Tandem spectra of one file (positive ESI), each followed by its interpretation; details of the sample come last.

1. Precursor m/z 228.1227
83.0497 = 9 <C5H7O+ (loss of C6H11NO3)>
93.0703 = 8 <C7H9+ (loss of C4H9NO4)>
105.0339 = 31 <C7H5O+ (loss of C4H13NO3)>
107.0859 = 6 <C8H11+ (loss of C3H7NO4)>
109.1015 = 9 <C8H13+ (loss of C3H5NO4)>
111.0443 = 22 <C6H7O2+ (loss of C5H11NO2)>
111.0807 = 10 <C7H11O+ (loss of C4H7NO3)>
133.1013 = 7 <C10H13+ (loss of CH5NO4)>
135.1169 = 8 <C10H15+ (loss of CH3NO4)>
149.0597 = 100 <C9H9O2+ (loss of C2H9NO2)>
150.0631 = 10
163.1115 = 11
181.1222 = 15
191.1064 = 8
Call: C11H18NO4+; most likely C11H14O4 as [M+NH4]+. No structure assigned. Likely class: Benzene and substituted derivatives. Observed at 194 s.
Candidates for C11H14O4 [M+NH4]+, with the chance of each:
  44% 2-(2-Hydroxyethoxy)ethyl benzoate, O=C(OCCOCCO)c1ccccc1
  56% something else

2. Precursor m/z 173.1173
55.0186 = 4
67.0550 = 19 <C5H7+ (loss of C4H10O3)>
81.0705 = 20 <C6H9+ (loss of C3H8O3)>
95.0860 = 24 <C7H11+ (loss of C2H6O3)>
97.0653 = 100 <C6H9O+ (loss of C3H8O2)>
98.0686 = 7
100.1125 = 5
109.1015 = 33 <C8H13+ (loss of CH2O2 + H2O)>
110.1049 = 6
123.0807 = 17 <C8H11O+ (loss of CH6O2)>
141.0910 = 71 <C8H13O2+ (loss of CH4O)>
142.0944 = 7
155.1067 = 8 <C9H15O2+ (loss of H2O)>
173.1173 = 6 <C9H17O3+ (precursor)>
Call: Composition C9H17O3+; not identified further. Observed at 132 s.

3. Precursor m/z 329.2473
67.0549 = 16 <C5H7+>
81.0705 = 24 <C6H9+>
93.0704 = 27 <C7H9+>
95.0861 = 20 <C7H11+>
107.0859 = 17 <C8H11+>
109.1016 = 17 <C8H13+>
119.0858 = 21 <C9H11+>
121.1014 = 25 <C9H13+>
131.0857 = 18 <C10H11+ (loss of C12H22O2)>
133.1013 = 24 <C10H13+ (loss of C12H20O2)>
135.1169 = 18 <C10H15+ (loss of C12H18O2)>
147.1168 = 16 <C11H15+ (loss of C11H18O2)>
161.1325 = 20 <C12H17+ (loss of C10H16O2)>
329.2474 = 100 <C22H33O2+ (precursor)>
Call: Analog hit: FA 20:4;O | [M+H-H2O]+ | delta +26.0157 | +C2H2. 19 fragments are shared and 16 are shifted. That gives C22H33O2+. Reads as C2H2 more (two carbons and a double bond). The link is tentative. Observed at 392 s.

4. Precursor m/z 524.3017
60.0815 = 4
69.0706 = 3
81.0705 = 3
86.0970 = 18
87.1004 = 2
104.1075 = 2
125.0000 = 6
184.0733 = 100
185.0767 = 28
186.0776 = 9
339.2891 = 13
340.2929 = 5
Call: No confident match or formula. Observed at 319 s.

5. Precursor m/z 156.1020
67.0550 = 30 <C5H7+ (loss of C3H7NO2)>
78.9976 = 8
93.0704 = 8 <C7H9+ (loss of CH5NO2)>
95.0860 = 31 <C7H11+ (loss of CH3NO2)>
97.0081 = 18
97.0653 = 5 <C6H9O+ (loss of C2H5NO)>
106.9923 = 46
111.0808 = 13 <C7H11O+ (loss of CH3NO)>
111.9687 = 4
125.0027 = 50
126.9557 = 5
139.0754 = 100 <C8H11O2+ (loss of NH3)>
140.0788 = 11
156.1020 = 16 <C8H14NO2+ (precursor)>
Call: Composition C8H14NO2+; not identified further. Observed at 132 s.

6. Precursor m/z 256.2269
67.0550 = 28 <C5H7+ (loss of C10H23NO2)>
69.0706 = 41 <C5H9+ (loss of C10H21NO2)>
81.0705 = 71 <C6H9+ (loss of C9H21NO2)>
83.0862 = 33 <C6H11+ (loss of C9H19NO2)>
95.0860 = 100 <C7H11+ (loss of C8H19NO2)>
97.1017 = 65 <C7H13+ (loss of C8H17NO2)>
109.1015 = 38 <C8H13+ (loss of C7H17NO2)>
111.0807 = 18 <C7H11O+ (loss of C8H19NO)>
121.1014 = 34 <C9H13+ (loss of C6H17NO2)>
139.1117 = 20 <C9H15O+ (loss of C6H15NO)>
147.1167 = 30
203.1795 = 59 <C15H23+ (loss of 2 H2O + NH3)>
240.0965 = 28
256.2274 = 22 <C15H30NO2+ (precursor)>
Call: Composition C15H30NO2+; not identified further. Observed at 284 s.

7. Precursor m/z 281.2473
57.0707 = 46 <C4H9+>
67.0549 = 41 <C5H7+>
69.0706 = 64 <C5H9+>
71.0862 = 36 <C5H11+>
81.0704 = 66 <C6H9+>
83.0861 = 55 <C6H11+ (loss of C12H22O2)>
85.1018 = 77 <C6H13+ (loss of C12H20O2)>
95.0860 = 100 <C7H11+ (loss of C11H22O2)>
97.1017 = 73 <C7H13+ (loss of C11H20O2)>
109.1015 = 50 <C8H13+ (loss of C10H20O2)>
113.0965 = 71 <C7H13O+ (loss of C11H20O)>
155.1066 = 42 <C9H15O2+ (loss of C9H18)>
240.2689 = 45
265.2165 = 60 <C17H29O2+ (loss of CH4)>
Call: Composition C18H33O2+; not identified further. Observed at 301 s.

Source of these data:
Source: Homo sapiens
Mass spectrometer: Q Exactive
Study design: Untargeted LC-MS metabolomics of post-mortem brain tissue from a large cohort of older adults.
Material: brain tissue
Project: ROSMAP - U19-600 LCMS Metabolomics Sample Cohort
